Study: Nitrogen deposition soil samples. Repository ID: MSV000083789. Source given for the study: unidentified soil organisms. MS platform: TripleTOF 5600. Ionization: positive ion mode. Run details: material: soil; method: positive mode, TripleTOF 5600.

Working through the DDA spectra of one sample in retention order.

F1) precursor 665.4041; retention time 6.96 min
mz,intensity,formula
435.325,999,C30H43O2+
177.055,795,C10H9O3+
453.336,733,C30H45O3+
409.310,568,C28H41O2+
407.331,439,C29H43O+
665.398,333,
195.065,282,C10H11O4+
201.164,190,C15H21+
389.324,177,
427.323,174,C28H43O3+
189.166,134,
187.147,117,C14H19+
245.154,114,C16H21O2+
175.151,101,
259.171,93,C17H23O2+
363.313,83,C20H43O5+
203.177,79,
177.165,75,C13H21+
471.343,70,
191.180,68,C14H23+
211.147,68,
119.089,66,
249.146,66,
199.149,66,C15H19+
247.169,62,C16H23O2+
241.196,61,C18H25+
107.086,60,C8H11+
147.115,60,
277.179,58,C17H25O3+
379.270,57,C19H39O7+
255.212,56,C19H27+
121.101,54,C9H13+
207.173,54,
239.181,54,C18H23+
281.224,51,
213.164,51,C16H21+
-> Likely formula C40H56O8 ([M+H]+, ion C40H57O8+). Estimated probability 0.95.
Possible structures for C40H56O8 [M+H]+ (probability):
- 3-O-trans-Feruloyleuscaphic acid, COc1cc(C=CC(=O)OC2C(O)CC3(C)C(CCC4(C)C3CC=C3C5C(C(=O)O)(CCC(C)C5(C)O)CCC34C)C2(C)C)ccc1O, p=0.08
- COc1cc(C=CC(=O)OCC2(C)C(O)CCC3(C)C2CCC2(C)C3CC=C3C4C(C(=O)O)(CCC(C)C4(C)O)CCC32C)ccc1O, p=0.04
- not listed, p=0.88

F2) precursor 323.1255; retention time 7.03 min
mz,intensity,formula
291.102,999,C19H15O3+
259.076,639,C18H11O2+
202.078,603,C16H10+•
231.079,519,
260.083,430,C18H12O2+•
161.057,382,
263.110,356,
203.084,302,
248.085,291,C17H12O2+•
220.089,234,C16H12O+•
323.128,221,C20H19O4+ (precursor)
247.072,216,
219.076,202,
275.070,159,C18H11O3+
137.060,144,C8H9O2+
232.086,104,
276.086,91,
276.078,80,
146.034,66,
192.088,57,
293.085,47,
277.090,45,
-> Composition C20H19O4+; not identified further. Possibly formed in the source. Estimated probability 1.00.

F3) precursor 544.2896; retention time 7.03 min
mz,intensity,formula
291.102,999,C19H15O3+
323.128,871,C20H19O4+
137.060,316,C8H9O2+
161.060,283,C10H9O2+
425.195,211,C25H29O6+
259.076,162,C18H11O2+
199.075,133,C13H11O2+
231.081,126,C17H11O+
260.084,121,C18H12O2+•
263.104,84,
393.170,68,
276.080,64,
292.109,57,
295.132,41,C19H19O3+
-> Likely formula C30H38O8 ([M+NH4]+, ion C30H42NO8+). Estimated probability 0.99.
Possible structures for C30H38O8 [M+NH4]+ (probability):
- COc1cc(C2Oc3c(OC)cc(C=CCOC(=O)CC(C)C)cc3C2COC(=O)CC(C)C)ccc1O, p=0.49
- not listed, p=0.51

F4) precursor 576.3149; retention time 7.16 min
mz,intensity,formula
193.087,999,C11H13O3+
161.060,400,C10H9O2+
393.170,300,
323.129,286,
291.103,271,C19H15O3+
179.070,243,C10H11O3+
559.382,149,
425.198,148,
163.076,122,C10H11O2+
133.065,114,C9H9O+
457.223,94,C26H33O7+
199.076,70,C13H11O2+
281.294,53,
277.219,53,C18H29O2+
263.127,50,C15H19O4+
131.049,49,C9H7O+
259.076,45,C18H11O2+
105.071,43,C8H9+
301.144,43,C18H21O4+
447.262,41,
-> Likely formula C31H42O9 ([M+NH4]+, ion C31H46NO9+). Estimated probability 0.98.
Possible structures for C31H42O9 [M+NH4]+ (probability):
- COc1cc(C(OC)C(COC(=O)CC(C)C)Oc2ccc(C=CCOC(=O)CC(C)C)cc2OC)ccc1O, p=0.13
- not listed, p=0.87

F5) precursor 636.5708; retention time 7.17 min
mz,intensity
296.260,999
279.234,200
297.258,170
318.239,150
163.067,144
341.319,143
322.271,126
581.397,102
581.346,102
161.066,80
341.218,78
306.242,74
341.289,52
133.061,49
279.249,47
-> No annotation.

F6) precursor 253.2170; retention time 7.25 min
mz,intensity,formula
95.087,999,C7H11+
81.071,978,C6H9+
69.071,799,C5H9+
67.055,718,C5H7+
79.055,596,C6H7+
55.056,559,
105.070,542,C8H9+
217.198,517,
119.086,501,C9H11+
93.070,481,C7H9+
109.100,422,
133.100,395,
83.085,383,C6H11+
57.071,382,
97.102,337,C7H13+
91.055,312,C7H7+
123.115,303,
121.103,292,
161.132,287,
151.113,259,C10H15O+
107.086,258,C8H11+
41.043,249,
71.086,217,C5H11+
43.058,205,
147.117,190,
99.080,186,C6H11O+
97.065,170,C6H9O+
137.131,165,
85.066,152,C5H9O+
191.182,151,
111.117,149,C8H15+
83.050,143,C5H7O+
65.044,140,
135.118,127,C10H15+
111.080,123,C7H11O+
125.137,123,
-> Composition C16H29O2+; not identified further. Estimated probability 1.00.

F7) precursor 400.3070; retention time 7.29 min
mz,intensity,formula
271.155,999,C14H23O5+
121.066,398,C8H9O+
133.085,301,
383.281,289,C22H39O5+
165.090,253,C10H13O2+
89.061,249,
277.202,147,C14H29O5+
57.072,134,
209.114,114,
155.992,111,
45.036,109,
382.204,106,
319.206,105,
383.263,96,
170.010,96,
382.374,77,
233.188,75,
160.004,75,
355.184,74,
151.005,73,
102.126,65,
93.071,62,C7H9+
238.068,61,
210.042,57,
354.170,56,
182.008,53,
91.054,52,C7H7+
255.098,47,
73.031,42,
-> Composition C22H42NO5+; not identified further. Estimated probability 0.99.

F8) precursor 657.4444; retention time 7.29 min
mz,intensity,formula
640.415,999,C33H58N3O9+
196.133,344,C11H18NO2+
214.144,230,C11H20NO3+
362.268,228,
657.443,204,C33H61N4O9+ (precursor)
527.338,137,
186.150,99,
427.279,78,
314.195,60,
-> Tentative: Enniatin B (C33H57N3O9, [M+NH4]+), CC(C)C1OC(=O)C(C(C)C)N(C)C(=O)C(C(C)C)OC(=O)C(C(C)C)N(C)C(=O)C(C(C)C)OC(=O)C(C(C)C)N(C)C1=O, or a close isomer.

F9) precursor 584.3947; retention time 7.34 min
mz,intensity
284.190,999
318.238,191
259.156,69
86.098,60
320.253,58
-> No confident match or formula.

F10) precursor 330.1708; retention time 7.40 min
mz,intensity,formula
133.065,999,C9H9O+
105.071,894,C8H9+
107.050,670,C7H7O+
163.077,534,C10H11O2+
74.061,366,
177.093,271,
189.090,263,C12H13O2+
145.067,260,
121.065,258,C8H9O+
207.098,237,
115.055,212,C9H7+
159.079,176,
91.054,170,C7H7+
79.058,169,
109.065,160,C7H9O+
131.048,131,
128.063,130,C10H8+•
249.088,121,
147.084,116,
119.048,111,
117.071,110,C9H9+
282.273,107,
60.045,104,
77.038,95,C6H5+
171.079,83,
103.056,77,
229.078,77,
268.302,73,
131.082,73,
277.127,64,
266.094,62,
262.098,62,
135.080,59,C9H11O+
231.074,58,
127.053,57,
159.093,48,
-> Composition C19H24NO4+; not identified further. Likely class: Benzene and substituted derivatives. Estimated probability 1.00.

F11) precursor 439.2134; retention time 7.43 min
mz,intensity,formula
383.148,999,C22H23O6+
151.076,766,C9H11O2+
233.082,716,C13H13O4+
203.106,305,C13H15O2+
439.210,304,C26H31O6+ (precursor)
205.122,253,C13H17O2+
219.065,225,C12H11O4+
121.065,170,C8H9O+
177.055,149,C10H9O3+
297.078,146,C17H13O5+
149.061,108,C9H9O2+
133.066,96,C9H9O+
207.100,78,
163.037,74,
191.034,63,C10H7O4+
245.079,43,
217.085,41,
-> Likely formula C26H30O6 ([M+H]+, ion C26H31O6+). Estimated probability 0.98.

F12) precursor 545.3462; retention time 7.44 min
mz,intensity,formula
279.159,999,C16H23O4+
261.149,831,C16H21O3+
167.033,451,C8H7O4+
249.185,197,C16H25O2+
163.074,182,
137.059,160,
233.152,134,
149.022,101,
177.053,101,
123.045,97,C7H7O2+
133.064,85,
243.133,66,
217.152,65,
235.170,65,C15H23O2+
320.250,63,
251.168,62,
149.060,60,C9H9O2+
527.327,57,
203.103,55,
278.281,53,
165.058,48,
-> Likely formula C32H48O7 ([M+H]+, ion C32H49O7+). Likely class: Benzene and substituted derivatives. Estimated probability 0.97.

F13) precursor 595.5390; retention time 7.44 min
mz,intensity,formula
280.266,999,C18H34NO+
298.273,928,C18H36NO2+
263.237,429,C18H31O+
245.229,371,C18H29+
281.250,345,C18H33O2+
320.258,159,C20H34NO2+
296.259,126,C18H34NO2+
184.169,121,C11H22NO+
95.087,115,
149.132,78,C11H17+
200.168,74,
109.101,74,C8H13+
81.071,72,C6H9+
97.102,70,C7H13+
175.146,69,
141.127,68,C9H17O+
135.119,61,
123.118,61,C9H15+
189.165,60,C14H21+
83.087,58,
169.126,54,
183.139,50,C11H19O2+
179.149,49,
299.278,48,
114.090,46,
207.170,46,C9H23N2O3+
186.150,44,C10H20NO2+
198.187,42,C12H24NO+
-> Composition C36H71N2O4+; not identified further. Estimated probability 0.99.

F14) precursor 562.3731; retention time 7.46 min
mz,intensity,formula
279.161,999,C16H23O4+
261.149,626,C16H21O3+
167.034,286,C8H7O4+
545.267,238,
205.071,115,C8H13O6+
249.186,107,C16H25O2+
235.170,104,C15H23O2+
177.056,94,C10H9O3+
545.245,94,
137.062,90,
149.024,75,C8H5O3+
123.044,61,C7H7O2+
149.061,60,C9H9O2+
265.153,46,
-> Likely formula C32H48O7 ([M+NH4]+, ion C32H52NO7+). Estimated probability 0.96.

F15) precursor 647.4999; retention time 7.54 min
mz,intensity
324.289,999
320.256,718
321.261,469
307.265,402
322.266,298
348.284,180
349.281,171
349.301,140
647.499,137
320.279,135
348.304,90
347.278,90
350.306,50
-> Not annotated.

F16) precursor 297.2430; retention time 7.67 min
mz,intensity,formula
183.139,999,C11H19O2+
95.086,258,C7H11+
81.071,242,C6H9+
169.160,233,C11H21O+
251.237,203,C17H31O+
67.056,173,
109.102,114,C8H13+
57.072,86,
279.233,83,C18H31O2+
93.070,81,C7H9+
71.086,76,C5H11+
79.056,75,
71.015,68,
69.073,66,
55.057,63,
135.118,53,C10H15+
97.104,51,
83.086,49,C6H11+
181.128,48,
107.087,45,C8H11+
91.055,44,C7H7+
121.101,43,C9H13+
153.128,41,C10H17O+
43.057,40,
-> Composition C18H33O3+; not identified further. Estimated probability 1.00.

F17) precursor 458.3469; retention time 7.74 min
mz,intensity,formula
441.320,999,C25H45O6+
315.182,963,C16H27O6+
458.349,395,C25H48NO6+ (precursor)
121.066,306,C8H9O+
165.093,298,
133.087,287,
89.061,251,
209.119,168,C12H17O3+
85.104,160,
247.208,128,C17H27O+
45.036,78,
251.234,74,
440.332,73,
423.289,72,
396.355,69,
291.225,60,
91.066,55,
107.090,48,
180.094,47,
93.073,45,
71.088,44,
57.072,44,
-> Likely formula C25H44O6 ([M+NH4]+, ion C25H48NO6+). Estimated probability 0.96.
Possible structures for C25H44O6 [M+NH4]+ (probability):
- CCCCCCC(C)(C)c1ccc(OCCOCCOCCOCCOCCO)cc1, p=0.50
- CCCCCCCCCc1ccc(OCCOCCOCCOCCOCCO)cc1, p=0.06
- CCC(C)CCC(CC)c1ccc(OCCOCCOCCOCCOCCO)cc1, p=0.04
- CCCCCC(C)(CC)c1ccc(OCCOCCOCCOCCOCCO)cc1, p=0.04
- not listed, p=0.36

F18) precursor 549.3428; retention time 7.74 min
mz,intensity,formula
120.081,999,C8H10N+
233.165,748,C14H21N2O+
289.188,682,C12H25N4O4+
261.197,638,C16H25N2O+
261.161,618,C15H21N2O2+
436.263,463,
114.128,324,C7H16N+
408.229,308,C24H30N3O3+
521.348,250,C31H45N4O3+
549.337,209,
329.263,168,
402.280,162,C28H36NO+
86.098,123,C5H12N+
391.238,80,C25H31N2O2+
357.252,71,
335.210,69,
263.243,66,
222.133,65,
504.295,52,
363.206,44,
-> Likely formula C32H44N4O4 ([M+H]+, ion C32H45N4O4+). Likely class: Carboxylic acids and derivatives. Estimated probability 0.93.
